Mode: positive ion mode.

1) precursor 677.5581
peakList = {677.5545: (1000, "C37H78N2O6P+ precursor"), 184.0733: (434, "C5H15NO4P+"), 617.1674: 81, 515.4709: 31, 617.1996: 25, 659.5107: 19}
Annotation: SM 32:0;O2, C37H77N2O6P, [M+H]+; sphingomyelin by its class-specific fragments. Retention time: 5.5 min.

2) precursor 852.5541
peakList = {575.5013: 1000, 852.5430: 385, 835.5415: (273, "C43H80O13P+"), 649.5276: 199, 649.4990: 89, 792.4891: 70, 765.4537: (69, "C38H70O13P+"), 184.0724: 25, 748.4991: 23}
Annotation: [M+NH4]+ of PI 34:2, C43H79O13P (rule-based lipid annotation). Retention time: 5.5 min.

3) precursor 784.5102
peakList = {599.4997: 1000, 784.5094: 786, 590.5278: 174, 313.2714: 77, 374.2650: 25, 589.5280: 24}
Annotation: phosphatidylserine; PS 36:4; C42H74NO10P; [M+H]+. Only the total of carbons and double bonds is known. Retention time: 5.5 min.

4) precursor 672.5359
peakList = {654.5292: (1000, "C38H72NO7+"), 264.2682: (528, "C18H34N+"), 492.4783: (457, "C32H62NO2+"), 672.5385: (425, "C38H74NO8+ precursor"), 474.4624: 114, 510.4878: (76, "C32H64NO3+"), 252.2681: (40, "C17H34N+"), 282.2794: 37, 476.4825: 24}
Annotation: hexosylceramide; HexCer 18:1;O2/14:0; C38H73NO8; [M+H]+. Retention time: 5.5 min.

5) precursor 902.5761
peakList = {625.5157: 1000, 885.3687: 438, 885.5531: (119, "C47H82O13P+"), 843.4823: 80, 339.2924: 56, 719.4833: 55, 842.4915: 40, 719.5078: 22, 718.4955: 21, 767.2931: 20}
Annotation: Fragments are those of a phosphatidylinositol. Mass fits PI 38:5, C47H81O13P, as [M+NH4]+. Retention time: 5.6 min.

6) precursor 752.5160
peakList = {752.5181: (1000, "C40H76NNaO8P+ precursor"), 693.4476: (121, "C37H67NaO8P+"), 569.4523: 106, 547.4692: 33, 146.9809: (15, "C2H5NaO4P+"), 694.5264: 12, 184.0725: 8, 693.5186: (7, "C39H75NaO6P+"), 611.5080: 6, 750.1106: 5}
Annotation: Ion C40H76NNaO8P+, likely [M+Na]+ of C40H76NO8P; structure open. (p = 0.98). Retention time: 5.6 min.

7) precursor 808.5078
peakList = {808.5084: (1000, "C44H75NO10P+ precursor"), 623.4990: 200, 184.0737: 110, 601.5165: 95, 207.9987: 95, 750.5530: 20, 650.4344: 18, 566.5425: 16, 790.5414: 15, 623.5551: 13, 649.5134: 13, 548.5469: 12, 805.9821: 11, 721.4973: 10, 550.3544: (9, "C27H53NO8P+"), 339.2918: (9, "C21H39O3+"), 721.4582: 8, 186.0670: 7}
Annotation: Fragments are those of a phosphatidylserine. Mass fits PS 38:6, C44H74NO10P, as [M+H]+. Retention time: 5.6 min.

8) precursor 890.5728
peakList = {613.5170: 1000, 832.5738: 333, 873.5481: (130, "C46H82O13P+"), 890.5680: (103, "C46H85NO13P+ precursor"), 327.2875: (62, "C20H39O3+"), 831.5836: 27, 184.0725: 26, 695.5040: 24}
Annotation: Composition C46H85NO13P+; not identified further. (p = 0.98). Retention time: 5.7 min.

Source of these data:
Sample origin: Mus musculus
Sample: genotype: db/m control; material: Sciatic Nerve; method: positive ion mode; health: control
Project: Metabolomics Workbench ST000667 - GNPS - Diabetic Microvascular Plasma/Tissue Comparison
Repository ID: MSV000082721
